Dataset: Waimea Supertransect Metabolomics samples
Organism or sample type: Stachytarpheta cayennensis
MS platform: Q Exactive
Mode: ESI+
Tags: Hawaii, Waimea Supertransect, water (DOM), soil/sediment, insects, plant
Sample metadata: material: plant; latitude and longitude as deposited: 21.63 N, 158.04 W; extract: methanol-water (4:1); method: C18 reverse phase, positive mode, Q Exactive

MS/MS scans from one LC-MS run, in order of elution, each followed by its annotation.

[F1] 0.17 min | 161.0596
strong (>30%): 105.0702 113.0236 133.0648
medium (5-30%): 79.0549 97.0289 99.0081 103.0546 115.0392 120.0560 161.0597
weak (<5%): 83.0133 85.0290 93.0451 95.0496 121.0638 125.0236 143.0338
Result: Ion formula C10H9O2+; adduct and structure open.
Annotated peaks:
m/z 79.0549 C6H7+
m/z 85.0290 C4H5O2+
m/z 97.0289 C5H5O2+
m/z 103.0546 C8H7+
m/z 105.0702 C8H9+
m/z 133.0648 C9H9O+
m/z 161.0597 precursor

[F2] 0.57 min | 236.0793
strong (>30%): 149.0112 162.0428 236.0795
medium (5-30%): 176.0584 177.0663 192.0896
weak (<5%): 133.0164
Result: Ion formula C9H15KN3O2+; adduct and structure open. Another ion of the same compound would help confirm this.
Annotated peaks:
m/z 149.0112 C5H6KN2O+
m/z 162.0428 C6H9KN3+
m/z 176.0584 C7H11KN3+
m/z 192.0896 C8H15KN3+
m/z 236.0795 precursor

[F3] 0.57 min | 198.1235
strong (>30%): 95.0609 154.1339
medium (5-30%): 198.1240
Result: Ion formula C9H16N3O2+; adduct and structure open.
Possible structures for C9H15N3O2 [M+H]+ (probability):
Hercynine, C[N+](C)(C)C(Cc1cnc[nH]1)C(=O)[O-] (28%)
something else (72%)
Annotated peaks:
m/z 95.0609 C5H7N2+
m/z 154.1339 C8H16N3+
m/z 198.1240 precursor

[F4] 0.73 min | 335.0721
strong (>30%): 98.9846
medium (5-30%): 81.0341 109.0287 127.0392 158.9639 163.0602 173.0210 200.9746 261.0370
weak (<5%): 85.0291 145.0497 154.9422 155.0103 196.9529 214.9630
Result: C9H20O11P+; most likely C9H19O11P as [M+H]+. No structure assigned. Likely class: Glycerophospholipids.
Possible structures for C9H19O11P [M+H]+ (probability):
Glycerylphosphoinositol, O=P(O)(OCC(O)CO)OC1C(O)C(O)C(O)C(O)C1O (39%)
O=P(O)(OCC(O)CO)OC1OC(CO)C(O)C(O)C1O (4%)
O=P(O)(OC(CO)CO)OC1C(O)C(O)C(O)C(O)C1O (in silico) (3%)
something else (54%)
Annotated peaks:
m/z 81.0341 C5H5O+
m/z 98.9846 H4O4P+
m/z 109.0287 C6H5O2+
m/z 127.0392 C6H7O3+
m/z 163.0602 C6H11O5+
m/z 173.0210 C3H10O6P+
m/z 261.0370 C6H14O9P+

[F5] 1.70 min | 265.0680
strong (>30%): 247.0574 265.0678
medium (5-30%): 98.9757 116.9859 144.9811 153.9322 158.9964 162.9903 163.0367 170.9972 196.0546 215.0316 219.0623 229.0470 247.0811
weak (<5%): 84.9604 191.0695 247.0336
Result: C11H14NaO6+; most likely C11H14O6 as [M+Na]+. No structure assigned.
Possible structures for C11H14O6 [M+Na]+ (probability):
COC(=O)C1=COC(O)C2C(C)=CC(O)C12O (11%)
COC(=O)C1=COC(O)C2C1C=CC2(O)CO (6%)
COC(=O)C1=COC(O)=C2C(C)(O)CCC12O (4%)
COC(=O)C1=COC(O)C2C(CO)=CCC12O (in silico) (4%)
something else (75%)
Annotated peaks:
m/z 163.0367 C7H8NaO3+
m/z 219.0623 C10H12NaO4+
m/z 247.0574 C11H12NaO5+
m/z 265.0678 precursor

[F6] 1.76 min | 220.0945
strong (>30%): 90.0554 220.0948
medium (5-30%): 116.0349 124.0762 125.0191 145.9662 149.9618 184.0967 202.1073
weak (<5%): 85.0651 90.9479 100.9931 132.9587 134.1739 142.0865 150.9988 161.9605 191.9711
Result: Ion formula C10H15NNaO3+; adduct and structure open. Another ion of the same compound would help confirm this.
Annotated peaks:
m/z 85.0651 C5H9O+
m/z 90.0554 C3H8NO2+
m/z 116.0349 C4H6NO3+
m/z 124.0762 C7H10NO+
m/z 142.0865 C7H12NO2+
m/z 184.0967 C9H14NO3+
m/z 220.0948 precursor

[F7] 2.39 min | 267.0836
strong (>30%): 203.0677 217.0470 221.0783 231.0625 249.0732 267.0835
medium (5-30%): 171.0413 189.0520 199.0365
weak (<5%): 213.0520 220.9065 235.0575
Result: Ion formula C11H16NaO6+; adduct and structure open. Another ion of the same compound would help confirm this.
Annotated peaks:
m/z 189.0520 C9H10NaO3+
m/z 203.0677 C10H12NaO3+
m/z 221.0783 C10H14NaO4+
m/z 249.0732 C11H14NaO5+
m/z 267.0835 precursor

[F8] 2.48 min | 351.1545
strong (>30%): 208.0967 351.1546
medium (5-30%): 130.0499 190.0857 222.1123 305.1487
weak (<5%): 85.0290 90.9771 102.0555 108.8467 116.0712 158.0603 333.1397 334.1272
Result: Tentative composition C17H23N2O6+. Likely class: Carboxylic acids and derivatives.
Annotated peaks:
m/z 85.0290 C4H5O2+
m/z 102.0555 C4H8NO2+
m/z 130.0499 C5H8NO3+
m/z 158.0603 C10H8NO+
m/z 208.0967 C11H14NO3+
m/z 222.1123 C12H16NO3+
m/z 351.1546 precursor

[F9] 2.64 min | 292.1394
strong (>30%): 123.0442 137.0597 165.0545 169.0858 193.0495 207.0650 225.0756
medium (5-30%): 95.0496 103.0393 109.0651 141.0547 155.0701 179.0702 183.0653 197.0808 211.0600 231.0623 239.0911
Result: C12H22NO7+; most likely C12H18O7 as [M+NH4]+. No structure assigned.
Possible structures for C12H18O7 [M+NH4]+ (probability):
COC(=O)C1C(OC)OC(O)C2C(C)OC(=O)CC12 (10%)
something else (90%)
Annotated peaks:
m/z 95.0496 C6H7O+
m/z 103.0393 C4H7O3+
m/z 109.0651 C7H9O+
m/z 123.0442 C7H7O2+
m/z 137.0597 C8H9O2+
m/z 141.0547 C7H9O3+
m/z 155.0701 C8H11O3+
m/z 165.0545 C9H9O3+
m/z 169.0858 C9H13O3+
m/z 179.0702 C10H11O3+
m/z 183.0653 C9H11O4+
m/z 193.0495 C10H9O4+
m/z 197.0808 C10H13O4+
m/z 207.0650 C11H11O4+
m/z 211.0600 C10H11O5+
m/z 225.0756 C11H13O5+
m/z 239.0911 C12H15O5+

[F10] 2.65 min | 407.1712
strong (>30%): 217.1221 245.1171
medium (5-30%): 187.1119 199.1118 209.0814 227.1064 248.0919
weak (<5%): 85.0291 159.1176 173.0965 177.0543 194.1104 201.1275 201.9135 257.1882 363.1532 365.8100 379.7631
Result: Ion formula C21H27O8+; adduct and structure open.
Annotated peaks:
m/z 85.0291 C4H5O2+
m/z 159.1176 C12H15+
m/z 177.0543 C10H9O3+
m/z 187.1119 C13H15O+
m/z 199.1118 C14H15O+
m/z 201.1275 C14H17O+
m/z 209.0814 C11H13O4+
m/z 217.1221 C14H17O2+
m/z 227.1064 C15H15O2+
m/z 245.1171 C15H17O3+

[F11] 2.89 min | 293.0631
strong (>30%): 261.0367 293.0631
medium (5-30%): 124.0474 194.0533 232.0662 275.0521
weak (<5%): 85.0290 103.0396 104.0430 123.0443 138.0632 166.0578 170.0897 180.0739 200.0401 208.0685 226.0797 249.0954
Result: Ion formula C12H14NaO7+; adduct and structure open. Another ion of the same compound would help confirm this.
Annotated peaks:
m/z 85.0290 C4H5O2+
m/z 103.0396 C4H7O3+
m/z 123.0443 C7H7O2+
m/z 261.0367 C11H10NaO6+
m/z 293.0631 precursor

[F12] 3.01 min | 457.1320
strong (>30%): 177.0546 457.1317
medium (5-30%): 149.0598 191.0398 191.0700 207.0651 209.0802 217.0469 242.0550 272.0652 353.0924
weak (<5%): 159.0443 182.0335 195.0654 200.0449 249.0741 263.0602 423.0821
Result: C18H26NaO12+; most likely C18H26O12 as [M+Na]+. No structure assigned. Likely class: Prenol lipids.
Annotated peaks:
m/z 149.0598 C9H9O2+
m/z 159.0443 C10H7O2+
m/z 177.0546 C10H9O3+
m/z 191.0700 C11H11O3+
m/z 195.0654 C10H11O4+
m/z 207.0651 C11H11O4+
m/z 217.0469 C10H10NaO4+
m/z 249.0741 C11H14NaO5+
m/z 457.1317 precursor

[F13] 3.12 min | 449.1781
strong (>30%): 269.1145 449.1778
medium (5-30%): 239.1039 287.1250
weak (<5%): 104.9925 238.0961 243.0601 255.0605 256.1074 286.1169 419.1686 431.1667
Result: C21H30NaO9+; most likely C21H30O9 as [M+Na]+. No structure assigned.
Annotated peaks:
m/z 239.1039 C14H16NaO2+
m/z 269.1145 C15H18NaO3+
m/z 419.1686 C20H28NaO8+
m/z 449.1778 precursor

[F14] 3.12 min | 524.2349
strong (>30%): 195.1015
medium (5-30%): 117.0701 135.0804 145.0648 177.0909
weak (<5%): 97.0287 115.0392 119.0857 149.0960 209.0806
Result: C22H38NO13+; most likely C22H34O13 as [M+NH4]+. No structure assigned.
Annotated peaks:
m/z 117.0701 C9H9+
m/z 135.0804 C9H11O+
m/z 145.0648 C10H9O+
m/z 149.0960 C10H13O+
m/z 177.0909 C11H13O2+
m/z 195.1015 C11H15O3+

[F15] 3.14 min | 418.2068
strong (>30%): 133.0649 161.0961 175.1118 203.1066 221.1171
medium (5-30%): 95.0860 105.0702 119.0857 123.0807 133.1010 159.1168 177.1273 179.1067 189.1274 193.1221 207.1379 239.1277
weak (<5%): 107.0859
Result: C19H32NO9+; most likely C19H28O9 as [M+NH4]+. No structure assigned.
Annotated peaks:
m/z 95.0860 C7H11+
m/z 105.0702 C8H9+
m/z 107.0859 C8H11+
m/z 119.0857 C9H11+
m/z 123.0807 C8H11O+
m/z 133.0649 C9H9O+
m/z 133.1010 C10H13+
m/z 159.1168 C12H15+
m/z 161.0961 C11H13O+
m/z 175.1118 C12H15O+
m/z 177.1273 C12H17O+
m/z 179.1067 C11H15O2+
m/z 189.1274 C13H17O+
m/z 193.1221 C12H17O2+
m/z 203.1066 C13H15O2+
m/z 207.1379 C13H19O2+
m/z 221.1171 C13H17O3+
m/z 239.1277 C13H19O4+

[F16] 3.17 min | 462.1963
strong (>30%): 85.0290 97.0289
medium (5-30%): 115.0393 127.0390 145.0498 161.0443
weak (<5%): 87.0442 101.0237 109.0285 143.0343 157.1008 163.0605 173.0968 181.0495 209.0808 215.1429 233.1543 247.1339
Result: C20H32NO11+; most likely C20H28O11 as [M+NH4]+. No structure assigned. Likely class: Organooxygen compounds.
Annotated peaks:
m/z 85.0290 C4H5O2+
m/z 97.0289 C5H5O2+
m/z 115.0393 C5H7O3+
m/z 127.0390 C6H7O3+
m/z 145.0498 C6H9O4+
m/z 161.0443 C6H9O5+
m/z 163.0605 C6H11O5+

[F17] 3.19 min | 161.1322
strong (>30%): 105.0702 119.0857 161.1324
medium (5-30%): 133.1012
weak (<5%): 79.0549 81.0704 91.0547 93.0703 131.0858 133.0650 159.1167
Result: Ion formula C12H17+; adduct and structure open.
Annotated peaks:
m/z 91.0547 C7H7+
m/z 105.0702 C8H9+
m/z 119.0857 C9H11+
m/z 133.1012 C10H13+
m/z 161.1324 precursor

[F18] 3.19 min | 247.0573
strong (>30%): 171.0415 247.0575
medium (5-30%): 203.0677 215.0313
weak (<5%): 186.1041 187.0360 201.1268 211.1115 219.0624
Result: C11H12NaO5+; most likely C11H12O5 as [M+Na]+. No structure assigned.
Annotated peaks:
m/z 171.0415 C9H8NaO2+
m/z 203.0677 C10H12NaO3+
m/z 215.0313 C10H8NaO4+
m/z 219.0624 C10H12NaO4+
m/z 247.0575 precursor

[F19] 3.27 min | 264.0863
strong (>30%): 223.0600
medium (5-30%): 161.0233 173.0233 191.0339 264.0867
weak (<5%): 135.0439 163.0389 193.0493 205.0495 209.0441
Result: Ion formula C13H14NO5+; adduct and structure open. Another ion of the same compound would help confirm this.
Annotated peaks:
m/z 135.0439 C8H7O2+
m/z 161.0233 C9H5O3+
m/z 191.0339 C10H7O4+
m/z 223.0600 C11H11O5+
m/z 264.0867 precursor

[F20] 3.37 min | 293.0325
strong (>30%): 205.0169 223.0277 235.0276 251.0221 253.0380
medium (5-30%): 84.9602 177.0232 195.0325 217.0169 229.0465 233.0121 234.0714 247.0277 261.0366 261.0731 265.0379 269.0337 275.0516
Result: Formula only (level 4): ion C10H13O8S+; adduct uncertain.
Annotated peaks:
m/z 195.0325 C6H11O5S+
m/z 205.0169 C7H9O5S+
m/z 217.0169 C8H9O5S+
m/z 223.0277 C7H11O6S+
m/z 233.0121 C8H9O6S+
m/z 235.0276 C8H11O6S+
m/z 247.0277 C9H11O6S+
m/z 251.0221 C8H11O7S+
m/z 265.0379 C9H13O7S+

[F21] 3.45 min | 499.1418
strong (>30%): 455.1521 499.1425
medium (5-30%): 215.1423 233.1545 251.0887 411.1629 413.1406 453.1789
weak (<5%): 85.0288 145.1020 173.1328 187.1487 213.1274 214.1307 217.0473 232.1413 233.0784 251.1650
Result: C20H28NaO13+; most likely C20H28O13 as [M+Na]+. No structure assigned.
Annotated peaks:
m/z 85.0288 C4H5O2+
m/z 145.1020 C11H13+
m/z 173.1328 C13H17+
m/z 187.1487 C14H19+
m/z 213.1274 C15H17O+
m/z 233.0784 C11H14NaO4+
m/z 233.1545 C15H21O2+
m/z 251.0887 C11H16NaO5+
m/z 251.1650 C15H23O3+
m/z 411.1629 C18H28NaO9+
m/z 455.1521 C19H28NaO11+
m/z 499.1425 precursor

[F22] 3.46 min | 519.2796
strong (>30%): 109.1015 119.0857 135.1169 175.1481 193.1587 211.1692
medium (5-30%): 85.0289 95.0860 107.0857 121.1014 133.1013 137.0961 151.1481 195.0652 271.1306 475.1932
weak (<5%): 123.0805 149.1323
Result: C25H43O11+; most likely C25H42O11 as [M+H]+. No structure assigned. Likely class: Fatty Acyls.
Annotated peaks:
m/z 85.0289 C4H5O2+
m/z 95.0860 C7H11+
m/z 107.0857 C8H11+
m/z 109.1015 C8H13+
m/z 119.0857 C9H11+
m/z 121.1014 C9H13+
m/z 123.0805 C8H11O+
m/z 133.1013 C10H13+
m/z 135.1169 C10H15+
m/z 137.0961 C9H13O+
m/z 149.1323 C11H17+
m/z 151.1481 C11H19+
m/z 175.1481 C13H19+
m/z 193.1587 C13H21O+
m/z 195.0652 C10H11O4+
m/z 211.1692 C13H23O2+

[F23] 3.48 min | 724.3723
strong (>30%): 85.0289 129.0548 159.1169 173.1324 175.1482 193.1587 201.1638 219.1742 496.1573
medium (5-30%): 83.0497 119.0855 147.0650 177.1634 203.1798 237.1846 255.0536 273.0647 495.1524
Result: Ion formula C33H58NO16+; adduct and structure open. Likely class: Prenol lipids.
Annotated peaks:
m/z 83.0497 C5H7O+
m/z 85.0289 C4H5O2+
m/z 119.0855 C9H11+
m/z 129.0548 C6H9O3+
m/z 147.0650 C6H11O4+
m/z 159.1169 C12H15+
m/z 173.1324 C13H17+
m/z 175.1482 C13H19+
m/z 177.1634 C13H21+
m/z 193.1587 C13H21O+
m/z 201.1638 C15H21+
m/z 203.1798 C15H23+
m/z 219.1742 C15H23O+
m/z 237.1846 C15H25O2+
m/z 255.0536 C14H9NO4+•
m/z 273.0647 C14H11NO5+•

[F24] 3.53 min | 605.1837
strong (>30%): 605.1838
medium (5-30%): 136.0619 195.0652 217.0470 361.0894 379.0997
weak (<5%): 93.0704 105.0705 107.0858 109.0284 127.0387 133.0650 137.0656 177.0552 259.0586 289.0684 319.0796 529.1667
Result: C27H34NaO14+; most likely C27H34O14 as [M+Na]+. No structure assigned.
Annotated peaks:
m/z 93.0704 C7H9+
m/z 105.0705 C8H9+
m/z 107.0858 C8H11+
m/z 109.0284 C6H5O2+
m/z 127.0387 C6H7O3+
m/z 133.0650 C9H9O+
m/z 177.0552 C10H9O3+
m/z 195.0652 C10H11O4+
m/z 217.0470 C10H10NaO4+
m/z 259.0586 C12H12NaO5+
m/z 289.0684 C13H14NaO6+
m/z 319.0796 C14H16NaO7+
m/z 361.0894 C16H18NaO8+
m/z 379.0997 C16H20NaO9+
m/z 605.1838 precursor

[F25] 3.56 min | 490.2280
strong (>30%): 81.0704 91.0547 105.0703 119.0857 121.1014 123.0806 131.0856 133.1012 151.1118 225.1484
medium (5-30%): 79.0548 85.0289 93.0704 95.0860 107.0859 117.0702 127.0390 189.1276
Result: C22H36NO11+; most likely C22H32O11 as [M+NH4]+. No structure assigned.
Annotated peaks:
m/z 79.0548 C6H7+
m/z 81.0704 C6H9+
m/z 85.0289 C4H5O2+
m/z 91.0547 C7H7+
m/z 93.0704 C7H9+
m/z 95.0860 C7H11+
m/z 105.0703 C8H9+
m/z 107.0859 C8H11+
m/z 117.0702 C9H9+
m/z 119.0857 C9H11+
m/z 121.1014 C9H13+
m/z 123.0806 C8H11O+
m/z 127.0390 C6H7O3+
m/z 131.0856 C10H11+
m/z 133.1012 C10H13+
m/z 151.1118 C10H15O+
m/z 189.1276 C13H17O+
m/z 225.1484 C13H21O3+

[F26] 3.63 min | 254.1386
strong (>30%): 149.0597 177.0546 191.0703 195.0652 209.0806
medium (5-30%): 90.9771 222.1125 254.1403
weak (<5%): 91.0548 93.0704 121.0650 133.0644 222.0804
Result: Ion formula C13H20NO4+; adduct and structure open. Another ion of the same compound would help confirm this.
Annotated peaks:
m/z 93.0704 C7H9+
m/z 149.0597 C9H9O2+
m/z 177.0546 C10H9O3+
m/z 191.0703 C11H11O3+
m/z 195.0652 C10H11O4+
m/z 209.0806 C11H13O4+
m/z 222.1125 C12H16NO3+
m/z 254.1403 precursor

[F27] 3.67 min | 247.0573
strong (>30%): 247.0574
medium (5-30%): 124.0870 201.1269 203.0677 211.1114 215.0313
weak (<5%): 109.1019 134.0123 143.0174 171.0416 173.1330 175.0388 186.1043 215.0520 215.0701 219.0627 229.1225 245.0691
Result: C11H12NaO5+; most likely C11H12O5 as [M+Na]+. No structure assigned.
Possible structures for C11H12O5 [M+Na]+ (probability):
Elenolide, CC=C(C=O)C1CC(=O)OC=C1C(=O)OC (10%)
something else (90%)
Annotated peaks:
m/z 171.0416 C9H8NaO2+
m/z 175.0388 C10H7O3+
m/z 203.0677 C10H12NaO3+
m/z 215.0313 C10H8NaO4+
m/z 219.0627 C10H12NaO4+
m/z 247.0574 precursor

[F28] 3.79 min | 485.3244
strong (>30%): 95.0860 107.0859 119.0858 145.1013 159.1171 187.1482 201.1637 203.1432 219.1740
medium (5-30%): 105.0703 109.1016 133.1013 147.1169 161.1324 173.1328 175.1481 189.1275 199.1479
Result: Level 3: related to the [M+H-H2O]+ ion of Asiatic Acid, CC1CCC2(C(=O)O)CCC3(C)C(=CCC4C5(C)CC(O)C(O)C(C)(CO)C5CCC43C)C2C1C, with +O -H2 (+13.9793 Da). That gives C30H45O5+. Treat the relationship as a lead only.
Annotated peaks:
m/z 95.0860 C7H11+
m/z 105.0703 C8H9+
m/z 107.0859 C8H11+
m/z 109.1016 C8H13+
m/z 119.0858 C9H11+
m/z 133.1013 C10H13+
m/z 145.1013 C11H13+
m/z 147.1169 C11H15+
m/z 159.1171 C12H15+
m/z 161.1324 C12H17+
m/z 173.1328 C13H17+
m/z 175.1481 C13H19+
m/z 187.1482 C14H19+
m/z 189.1275 C13H17O+
m/z 199.1479 C15H19+
m/z 201.1637 C15H21+
m/z 203.1432 C14H19O+
m/z 219.1740 C15H23O+

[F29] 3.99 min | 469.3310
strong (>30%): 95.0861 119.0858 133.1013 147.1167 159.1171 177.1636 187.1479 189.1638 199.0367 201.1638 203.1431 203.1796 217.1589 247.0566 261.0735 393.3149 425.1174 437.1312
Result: Ion formula C30H45O4+; adduct and structure open. Likely class: Prenol lipids.
Annotated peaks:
m/z 95.0861 C7H11+
m/z 119.0858 C9H11+
m/z 133.1013 C10H13+
m/z 147.1167 C11H15+
m/z 159.1171 C12H15+
m/z 177.1636 C13H21+
m/z 187.1479 C14H19+
m/z 189.1638 C14H21+
m/z 201.1638 C15H21+
m/z 203.1431 C14H19O+
m/z 203.1796 C15H23+
m/z 217.1589 C15H21O+
m/z 393.3149 C28H41O+
